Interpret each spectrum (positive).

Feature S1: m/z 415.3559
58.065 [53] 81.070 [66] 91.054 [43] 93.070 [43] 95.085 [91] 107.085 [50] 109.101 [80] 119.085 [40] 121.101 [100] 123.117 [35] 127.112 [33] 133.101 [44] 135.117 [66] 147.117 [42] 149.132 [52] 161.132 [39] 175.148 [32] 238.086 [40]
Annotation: Ion formula C28H47O2+; adduct and structure open. (p = 1.00). RT = 4.8 min.
Fragment ions: 175.148: C13H19+; 161.132: C12H17+; 149.132: C11H17+; 147.117: C11H15+; 135.117: C10H15+; 133.101: C10H13+; 127.112: C8H15O+; 123.117: C9H15+; 121.101: C9H13+; 119.085: C9H11+; 109.101: C8H13+; 107.085: C8H11+; 95.085: C7H11+; 93.070: C7H9+; 91.054: C7H7+; 81.070: C6H9+

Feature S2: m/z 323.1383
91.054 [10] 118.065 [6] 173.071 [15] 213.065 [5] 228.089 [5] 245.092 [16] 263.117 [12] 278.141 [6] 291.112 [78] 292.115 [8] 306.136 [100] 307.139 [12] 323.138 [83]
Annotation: Likely formula C19H18N2O3 ([M+H]+, ion C19H19N2O3+). (p = 0.94). RT = 4.8 min.
Fragment ions: 323.138: precursor; 306.136: C19H18N2O2+•; 291.112: C18H15N2O2+ (CH4O lost); 263.117: C17H15N2O+ (C2H4O2 lost); 245.092: C13H13N2O3+ (C6H6 lost); 213.065: C12H9N2O2+; 173.071: C10H9N2O+; 118.065: C8H8N+; 91.054: C7H7+
Chance of each structure for C19H18N2O3 [M+H]+: Emeheterone, COc1c(Cc2ccccc2)nc(O)c(Cc2ccccc2)[n+]1[O-] (0.35); 3,6-dibenzyl-1-hydroxy-5-methoxypyrazin-2-one, COc1nc(Cc2ccccc2)c(=O)n(O)c1Cc1ccccc1 (0.19); none of these (0.46)

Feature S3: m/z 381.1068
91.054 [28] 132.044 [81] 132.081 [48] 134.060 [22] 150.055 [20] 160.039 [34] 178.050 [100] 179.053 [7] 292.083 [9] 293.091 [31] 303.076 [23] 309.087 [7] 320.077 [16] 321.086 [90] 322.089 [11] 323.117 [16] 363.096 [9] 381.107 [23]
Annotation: Ion formula C20H17N2O6+; adduct and structure open. (p = 0.94). RT = 4.7 min.
Fragment ions: 381.107: precursor; 363.096: C20H15N2O5+ (H2O lost); 321.086: C18H13N2O4+ (C2H4O2 lost); 309.087: C17H13N2O4+ (C3H4O2 lost); 303.076: C18H11N2O3+ (C2H6O3 lost); 293.091: C17H13N2O3+ (C3H4O3 lost); 178.050: C9H8NO3+; 160.039: C9H6NO2+; 150.055: C8H8NO2+; 134.060: C8H8NO+; 132.081: C9H10N+; 132.044: C8H6NO+; 91.054: C7H7+

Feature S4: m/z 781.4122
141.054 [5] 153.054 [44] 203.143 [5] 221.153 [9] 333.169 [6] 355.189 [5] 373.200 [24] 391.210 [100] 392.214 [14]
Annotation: Unassigned. RT = 4.7 min

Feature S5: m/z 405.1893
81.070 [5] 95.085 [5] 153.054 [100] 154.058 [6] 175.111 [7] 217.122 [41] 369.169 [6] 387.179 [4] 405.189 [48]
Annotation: Likely formula C22H28O7 ([M+H]+, ion C22H29O7+). (p = 0.78). RT = 4.6 min.
Fragment ions: 405.189: precursor; 387.179: C22H27O6+ (H2O lost); 369.169: C22H25O5+ (2 H2O lost); 217.122: C14H17O2+; 175.111: C12H15O+; 153.054: C8H9O3+; 95.085: C7H11+; 81.070: C6H9+

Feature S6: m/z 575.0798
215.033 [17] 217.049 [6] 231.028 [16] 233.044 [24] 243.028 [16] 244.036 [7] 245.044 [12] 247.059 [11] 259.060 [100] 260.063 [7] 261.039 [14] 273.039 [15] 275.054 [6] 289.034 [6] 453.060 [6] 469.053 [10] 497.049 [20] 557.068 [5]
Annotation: Likely formula C29H18O13 ([M+H]+, ion C29H19O13+). (p = 0.95). RT = 4.5 min.
Fragment ions: 557.068: C29H17O12+ (H2O lost); 289.034: C14H9O7+; 275.054: C14H11O6+; 273.039: C14H9O6+; 261.039: C13H9O6+; 259.060: C14H11O5+; 247.059: C13H11O5+; 245.044: C13H9O5+; 243.028: C13H7O5+; 233.044: C12H9O5+; 231.028: C12H7O5+; 217.049: C12H9O4+; 215.033: C12H7O4+

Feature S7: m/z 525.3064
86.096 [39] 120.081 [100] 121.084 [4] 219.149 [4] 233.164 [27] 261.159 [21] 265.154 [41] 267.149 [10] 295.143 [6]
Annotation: Likely formula C29H40N4O5 ([M+H]+, ion C29H41N4O5+). (p = 0.97). RT = 4.8 min.
Fragment ions: 295.143: C18H19N2O2+; 267.149: C17H19N2O+; 265.154: C14H21N2O3+; 261.159: C15H21N2O2+; 233.164: C14H21N2O+; 219.149: C13H19N2O+; 120.081: C8H10N+; 86.096: C5H12N+

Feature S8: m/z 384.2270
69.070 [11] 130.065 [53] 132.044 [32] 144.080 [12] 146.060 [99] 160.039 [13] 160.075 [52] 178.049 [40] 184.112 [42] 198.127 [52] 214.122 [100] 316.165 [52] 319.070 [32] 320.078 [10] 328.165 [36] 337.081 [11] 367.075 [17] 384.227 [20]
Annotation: C22H30N3O3+ fits the precursor and fragments; [M+H]+ of C22H29N3O3. Structure not assigned. RT = 4.6 min.
Fragment ions: 384.227: precursor; 328.165: C18H22N3O3+ (C4H8 lost); 316.165: C17H22N3O3+ (C5H8 lost); 214.122: C14H16NO+; 198.127: C14H16N+; 184.112: C13H14N+; 178.049: C9H8NO3+; 160.075: C10H10NO+; 160.039: C9H6NO2+; 146.060: C9H8NO+; 144.080: C10H10N+; 132.044: C8H6NO+; 130.065: C9H8N+; 69.070: C5H9+

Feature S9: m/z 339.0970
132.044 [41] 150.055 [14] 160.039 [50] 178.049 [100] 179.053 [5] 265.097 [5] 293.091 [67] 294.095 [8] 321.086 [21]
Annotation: Likely formula C18H14N2O5 ([M+H]+, ion C18H15N2O5+). (p = 0.75). RT = 4.8 min.
Fragment ions: 321.086: C18H13N2O4+ (H2O lost); 293.091: C17H13N2O3+ (CH2O2 lost); 265.097: C16H13N2O2+ (C2H2O3 lost); 178.049: C9H8NO3+; 160.039: C9H6NO2+; 150.055: C8H8NO2+; 132.044: C8H6NO+

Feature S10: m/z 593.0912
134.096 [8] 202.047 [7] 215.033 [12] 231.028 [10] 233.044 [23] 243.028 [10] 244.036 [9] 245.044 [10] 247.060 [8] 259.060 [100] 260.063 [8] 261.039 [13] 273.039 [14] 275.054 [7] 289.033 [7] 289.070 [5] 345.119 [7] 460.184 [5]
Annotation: Likely formula C29H20O14 ([M+H]+, ion C29H21O14+). (p = 0.98). RT = 4.5 min.
Fragment ions: 289.070: C15H13O6+; 289.033: C14H9O7+; 275.054: C14H11O6+; 273.039: C14H9O6+; 261.039: C13H9O6+; 259.060: C14H11O5+; 247.060: C13H11O5+; 245.044: C13H9O5+; 243.028: C13H7O5+; 233.044: C12H9O5+; 231.028: C12H7O5+; 215.033: C12H7O4+

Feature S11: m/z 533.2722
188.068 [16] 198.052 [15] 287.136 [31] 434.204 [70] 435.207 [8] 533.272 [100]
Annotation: Likely formula C28H38N4O5 ([M+Na]+, ion C28H38N4NaO5+). Class: Polypeptides. (p = 0.97). RT = 4.6 min.
Fragment ions: 533.272: precursor; 434.204: C23H29N3NaO4+ (C5H9NO lost); 287.136: C14H20N2NaO3+; 198.052: C10H9NNaO2+; 188.068: C9H11NNaO2+
Chance of each structure for C28H38N4O5 [M+Na]+: CC(C)C(N)C(=O)NC(Cc1ccccc1)C(=O)NC(Cc1ccccc1)C(=O)NC(C(=O)O)C(C)C (in silico) (0.20); none of these (0.80)

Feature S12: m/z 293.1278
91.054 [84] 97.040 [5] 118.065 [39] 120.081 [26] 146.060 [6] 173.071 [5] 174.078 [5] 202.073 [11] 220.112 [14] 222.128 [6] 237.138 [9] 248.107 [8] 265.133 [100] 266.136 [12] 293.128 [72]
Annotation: Ion formula C18H17N2O2+; adduct and structure open. (p = 0.98). RT = 4.3 min.
Fragment ions: 293.128: precursor; 265.133: C17H17N2O+ (CO lost); 248.107: C17H14NO+ (CH3NO lost); 237.138: C16H17N2+ (C2O2 lost); 222.128: C16H16N+ (C2HNO2 lost); 220.112: C16H14N+ (C2H3NO2 lost); 202.073: C11H10N2O2+•; 173.071: C10H9N2O+; 146.060: C9H8NO+; 120.081: C8H10N+; 118.065: C8H8N+; 97.040: C4H5N2O+; 91.054: C7H7+

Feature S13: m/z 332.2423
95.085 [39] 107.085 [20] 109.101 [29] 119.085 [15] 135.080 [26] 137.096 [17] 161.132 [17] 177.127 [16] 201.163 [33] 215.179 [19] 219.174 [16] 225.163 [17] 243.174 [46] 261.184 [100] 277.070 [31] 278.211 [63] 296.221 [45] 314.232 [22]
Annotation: Likely formula C17H33NO5 ([M+H]+, ion C17H34NO5+). (p = 0.95). RT = 4.3 min.
Fragment ions: 314.232: C17H32NO4+ (H2O lost); 296.221: C17H30NO3+ (2 H2O lost); 278.211: C17H28NO2+ (3 H2O lost); 261.184: C17H25O2+ (H9NO3 lost); 243.174: C17H23O+ (H11NO4 lost); 219.174: C15H23O+; 215.179: C16H23+; 201.163: C15H21+; 177.127: C12H17O+; 161.132: C12H17+; 137.096: C9H13O+; 135.080: C9H11O+; 119.085: C9H11+; 109.101: C8H13+; 107.085: C8H11+; 95.085: C7H11+

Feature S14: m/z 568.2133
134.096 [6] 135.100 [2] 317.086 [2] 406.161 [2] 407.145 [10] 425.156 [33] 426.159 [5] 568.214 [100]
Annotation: Ion formula C28H35NNaO10+; adduct and structure open. This ion alone may not settle the call. (p = 0.91). RT = 4.5 min.
Fragment ions: 568.214: precursor; 425.156: C22H26NaO7+; 407.145: C22H24NaO6+; 406.161: C22H25NNaO5+; 317.086: C13H17O9+; 134.096: C9H12N+

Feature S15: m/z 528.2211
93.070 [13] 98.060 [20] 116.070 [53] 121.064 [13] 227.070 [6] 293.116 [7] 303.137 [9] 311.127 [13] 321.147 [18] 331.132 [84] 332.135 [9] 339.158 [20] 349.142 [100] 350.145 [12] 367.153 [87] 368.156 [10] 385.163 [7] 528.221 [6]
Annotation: Ion formula C28H34NO9+; adduct and structure open. (p = 0.97). RT = 4.5 min.
Fragment ions: 528.221: precursor; 385.163: C22H25O6+; 367.153: C22H23O5+; 349.142: C22H21O4+; 339.158: C21H23O4+; 331.132: C22H19O3+; 321.147: C21H21O3+; 311.127: C19H19O4+; 303.137: C21H19O2+; 293.116: C19H17O3+; 227.070: C14H11O3+; 121.064: C8H9O+; 116.070: C5H10NO2+; 98.060: C5H8NO+; 93.070: C7H9+

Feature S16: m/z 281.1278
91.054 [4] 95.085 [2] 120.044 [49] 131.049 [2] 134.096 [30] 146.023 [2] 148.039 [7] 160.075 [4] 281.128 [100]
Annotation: [M+H]+, C17H16N2O2, CN1C(=O)c2ccccc2NC(=O)C1Cc1ccccc1, cyclopeptine [level 2]. RT = 4.3 min.
Fragment ions: 281.128: precursor; 160.075: C10H10NO+; 148.039: C8H6NO2+; 134.096: C9H12N+; 131.049: C9H7O+; 120.044: C7H6NO+; 91.054: C7H7+ benzyl/tropylium

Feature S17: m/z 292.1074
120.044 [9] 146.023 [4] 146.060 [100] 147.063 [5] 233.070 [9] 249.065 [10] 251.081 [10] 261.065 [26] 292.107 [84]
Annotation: Ion formula C17H14N3O2+; adduct and structure open. (p = 0.99). RT = 4.6 min.
Fragment ions: 292.107: precursor; 261.065: C16H9N2O2+ (CH5N lost); 251.081: C15H11N2O2+ (C2H3N lost); 249.065: C15H9N2O2+ (C2H5N lost); 233.070: C15H9N2O+ (C2H5NO lost); 146.060: C9H8NO+; 120.044: C7H6NO+

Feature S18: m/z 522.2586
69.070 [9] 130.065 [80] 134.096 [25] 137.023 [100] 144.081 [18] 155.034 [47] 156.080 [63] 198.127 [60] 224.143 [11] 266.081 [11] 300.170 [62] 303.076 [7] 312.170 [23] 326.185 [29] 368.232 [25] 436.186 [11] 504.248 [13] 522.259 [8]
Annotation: Likely formula C29H35N3O6 ([M+H]+, ion C29H36N3O6+). (p = 0.99). RT = 4.3 min.
Fragment ions: 522.259: precursor; 504.248: C29H34N3O5+ (H2O lost); 436.186: C24H26N3O5+ (C5H10O lost); 368.232: C22H30N3O2+; 326.185: C19H24N3O2+; 312.170: C18H22N3O2+; 303.076: C18H11N2O3+; 300.170: C17H22N3O2+; 266.081: C16H12NO3+; 224.143: C16H18N+; 198.127: C14H16N+; 156.080: C11H10N+; 155.034: C7H7O4+; 144.081: C10H10N+; 137.023: C7H5O3+; 134.096: C9H12N+; 130.065: C9H8N+; 69.070: C5H9+

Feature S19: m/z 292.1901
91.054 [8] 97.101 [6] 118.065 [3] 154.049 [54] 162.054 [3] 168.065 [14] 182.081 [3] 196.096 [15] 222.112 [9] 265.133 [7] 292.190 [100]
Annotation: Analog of 2-hydroxy-6,6a,8,10-tetramethyl-6,7,8,9,10,10a-hexahydroisochromeno[4,3-c]pyridin-1-one (CC1CC(C)C2c3c(ccn(O)c3=O)OC(C)C2(C)C1); mass difference +14.0157, +CH2. Likely C17H25NO3, observed as [M+H]+. Most simply one more CH2 (methylated form or homolog), position undetermined. The scaffold is a hypothesis. RT = 4.3 min.
Fragment ions: 292.190: precursor; 222.112: C12H16NO3+ (C5H10 lost); 196.096: C10H14NO3+ (C7H12 lost); 182.081: C9H12NO3+; 168.065: C8H10NO3+; 162.054: C9H8NO2+; 154.049: C7H8NO3+

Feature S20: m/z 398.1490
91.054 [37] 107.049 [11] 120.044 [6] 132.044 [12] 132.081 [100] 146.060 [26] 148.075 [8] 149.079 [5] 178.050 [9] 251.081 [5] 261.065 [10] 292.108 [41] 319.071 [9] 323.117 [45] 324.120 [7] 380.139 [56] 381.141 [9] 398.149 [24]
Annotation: Ion formula C24H20N3O3+; adduct and structure open. (p = 1.00). RT = 4.5 min.
Fragment ions: 398.149: precursor; 380.139: C24H18N3O2+ (H2O lost); 323.117: C22H15N2O+ (C2H5NO2 lost); 292.108: C17H14N3O2+; 261.065: C16H9N2O2+; 251.081: C15H11N2O2+; 178.050: C9H8NO3+; 148.075: C9H10NO+; 146.060: C9H8NO+; 132.081: C9H10N+; 132.044: C8H6NO+; 120.044: C7H6NO+; 107.049: C7H7O+; 91.054: C7H7+

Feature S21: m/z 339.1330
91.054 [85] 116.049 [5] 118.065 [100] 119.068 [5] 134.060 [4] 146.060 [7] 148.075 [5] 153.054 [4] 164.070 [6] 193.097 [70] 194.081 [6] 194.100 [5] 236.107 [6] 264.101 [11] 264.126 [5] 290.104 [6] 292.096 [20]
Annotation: Likely formula C19H18N2O4 ([M+H]+, ion C19H19N2O4+). (p = 0.86). RT = 4.4 min.
Fragment ions: 292.096: C18H14NO3+ (CH5NO lost); 264.101: C17H14NO2+ (C2H5NO2 lost); 236.107: C16H14NO+; 194.081: C10H12NO3+; 193.097: C10H13N2O2+; 164.070: C9H10NO2+; 153.054: C8H9O3+; 148.075: C9H10NO+; 146.060: C9H8NO+; 134.060: C8H8NO+; 118.065: C8H8N+; 116.049: C8H6N+; 91.054: C7H7+
Chance of each structure for C19H18N2O4 [M+H]+: CON1C(=O)C(=Cc2ccccc2)NC(=O)C1(O)Cc1ccccc1 (in silico) (0.12); none of these (0.88)

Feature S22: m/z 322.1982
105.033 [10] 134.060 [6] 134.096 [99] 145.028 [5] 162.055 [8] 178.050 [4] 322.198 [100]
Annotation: Ion formula C16H29NNaO4+; adduct and structure open. This ion alone may not settle the call. (p = 0.95). RT = 4.3 min.
Fragment ions: 322.198: precursor; 134.096: C9H12N+; 134.060: C8H8NO+; 105.033: C7H5O+

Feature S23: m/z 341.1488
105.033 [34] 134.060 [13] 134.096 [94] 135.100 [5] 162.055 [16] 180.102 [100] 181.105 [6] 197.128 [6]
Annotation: Likely formula C19H20N2O4 ([M+H]+, ion C19H21N2O4+). (p = 1.00). RT = 4.4 min.
Fragment ions: 180.102: C10H14NO2+; 162.055: C9H8NO2+; 134.096: C9H12N+; 134.060: C8H8NO+; 105.033: C7H5O+
Chance of each structure for C19H20N2O4 [M+H]+: CN(C(=O)CNC(=O)c1ccccc1)C(Cc1ccccc1)C(=O)O (in silico) (0.20); none of these (0.80)

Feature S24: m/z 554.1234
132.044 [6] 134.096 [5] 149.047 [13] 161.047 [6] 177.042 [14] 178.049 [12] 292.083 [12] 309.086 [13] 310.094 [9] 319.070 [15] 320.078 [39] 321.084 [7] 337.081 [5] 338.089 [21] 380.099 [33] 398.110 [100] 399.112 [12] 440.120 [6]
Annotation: Unknown. RT = 4.7 min

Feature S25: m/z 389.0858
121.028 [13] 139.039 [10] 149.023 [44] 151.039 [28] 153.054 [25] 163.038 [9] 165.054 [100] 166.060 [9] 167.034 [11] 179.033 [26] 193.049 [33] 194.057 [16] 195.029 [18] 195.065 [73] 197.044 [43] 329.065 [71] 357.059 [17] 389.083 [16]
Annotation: Ion formula C19H17O9+; adduct and structure open. (p = 0.99). RT = 4.3 min.
Fragment ions: 389.083: precursor; 357.059: C18H13O8+ (CH4O lost); 329.065: C17H13O7+ (C2H4O2 lost); 197.044: C9H9O5+; 195.065: C10H11O4+; 195.029: C9H7O5+; 194.057: C10H10O4+•; 193.049: C10H9O4+; 179.033: C9H7O4+; 167.034: C8H7O4+; 165.054: C9H9O3+; 163.038: C9H7O3+; 153.054: C8H9O3+; 151.039: C8H7O3+; 149.023: C8H5O3+; 139.039: C7H7O3+; 121.028: C7H5O2+

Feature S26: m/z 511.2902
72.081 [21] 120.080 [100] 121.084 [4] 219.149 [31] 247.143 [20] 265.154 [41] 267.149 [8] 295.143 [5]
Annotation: Likely formula C28H38N4O5 ([M+H]+, ion C28H39N4O5+). (p = 1.00). RT = 4.6 min.
Fragment ions: 295.143: C18H19N2O2+; 267.149: C17H19N2O+; 265.154: C14H21N2O3+; 247.143: C14H19N2O2+; 219.149: C13H19N2O+; 120.080: C8H10N+; 72.081: C4H10N+
Chance of each structure for C28H38N4O5 [M+H]+: CC(C)C(N)C(=O)NC(Cc1ccccc1)C(=O)NC(Cc1ccccc1)C(=O)NC(C(=O)O)C(C)C (in silico) (0.20); Bilaid A, CC(C)C(NC(=O)C(N)Cc1ccccc1)C(=O)NC(C(=O)NC(Cc1ccccc1)C(=O)O)C(C)C (0.05); none of these (0.75)

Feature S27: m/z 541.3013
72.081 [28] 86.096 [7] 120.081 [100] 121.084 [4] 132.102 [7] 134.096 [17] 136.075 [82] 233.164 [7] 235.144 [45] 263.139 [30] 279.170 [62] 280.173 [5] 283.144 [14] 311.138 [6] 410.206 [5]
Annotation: Likely formula C29H40N4O6 ([M+H]+, ion C29H41N4O6+). (p = 0.99). RT = 4.4 min.
Fragment ions: 410.206: C23H28N3O4+; 311.138: C18H19N2O3+; 283.144: C17H19N2O2+; 279.170: C15H23N2O3+; 263.139: C14H19N2O3+; 235.144: C13H19N2O2+; 233.164: C14H21N2O+; 136.075: C8H10NO+; 134.096: C9H12N+; 132.102: C6H14NO2+; 120.081: C8H10N+; 86.096: C5H12N+; 72.081: C4H10N+
Chance of each structure for C29H40N4O6 [M+H]+: CC(C)CC(NC(=O)C(Cc1ccccc1)NC(=O)C(Cc1ccc(O)cc1)NC(=O)C(N)C(C)C)C(=O)O (in silico) (0.17); none of these (0.83)

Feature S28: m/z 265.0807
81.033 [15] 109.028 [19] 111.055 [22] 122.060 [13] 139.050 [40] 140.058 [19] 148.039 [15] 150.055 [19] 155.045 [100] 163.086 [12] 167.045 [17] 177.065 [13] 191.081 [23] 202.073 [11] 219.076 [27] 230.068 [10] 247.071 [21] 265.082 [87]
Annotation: Formula only (level 4): ion C12H13N2O5+; adduct uncertain. RT = 4.7 min.
Fragment ions: 265.082: precursor; 247.071: C12H11N2O4+ (H2O lost); 230.068: C12H10N2O3+•; 219.076: C11H11N2O3+ (CH2O2 lost); 202.073: C11H10N2O2+•; 191.081: C10H11N2O2+ (C2H2O3 lost); 177.065: C9H9N2O2+ (C3H4O3 lost); 167.045: C7H7N2O3+ (C5H6O2 lost); 163.086: C9H11N2O+; 155.045: C6H7N2O3+; 150.055: C8H8NO2+; 148.039: C8H6NO2+; 140.058: C6H8N2O2+•; 139.050: C6H7N2O2+; 122.060: C7H8NO+; 111.055: C5H7N2O+; 109.028: C6H5O2+; 81.033: C5H5O+

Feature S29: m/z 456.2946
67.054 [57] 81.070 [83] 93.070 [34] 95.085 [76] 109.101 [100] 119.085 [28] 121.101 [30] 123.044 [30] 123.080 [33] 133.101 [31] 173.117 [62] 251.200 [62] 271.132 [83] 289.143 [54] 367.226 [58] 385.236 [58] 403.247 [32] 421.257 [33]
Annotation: Likely formula C24H38O7 ([M+NH4]+, ion C24H42NO7+). (p = 0.97). RT = 4.8 min.
Fragment ions: 421.257: C24H37O6+ (H2O + NH3 lost); 403.247: C24H35O5+ (2 H2O + NH3 lost); 385.236: C24H33O4+ (H9NO3 lost); 367.226: C24H31O3+ (H11NO4 lost); 251.200: C16H27O2+; 173.117: C9H17O3+; 133.101: C10H13+; 123.080: C8H11O+; 123.044: C7H7O2+; 121.101: C9H13+; 119.085: C9H11+; 109.101: C8H13+; 95.085: C7H11+; 93.070: C7H9+; 81.070: C6H9+; 67.054: C5H7+

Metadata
Study organism: Alternaria
Instrument: Q Exactive
Preparation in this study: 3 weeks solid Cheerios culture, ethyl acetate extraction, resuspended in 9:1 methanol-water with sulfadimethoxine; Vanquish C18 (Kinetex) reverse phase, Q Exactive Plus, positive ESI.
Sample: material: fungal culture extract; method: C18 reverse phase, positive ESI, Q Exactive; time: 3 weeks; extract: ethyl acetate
Dataset: Chemical and Genetic Fungal Diversity
Tags: LCMS, ALTERNARIA
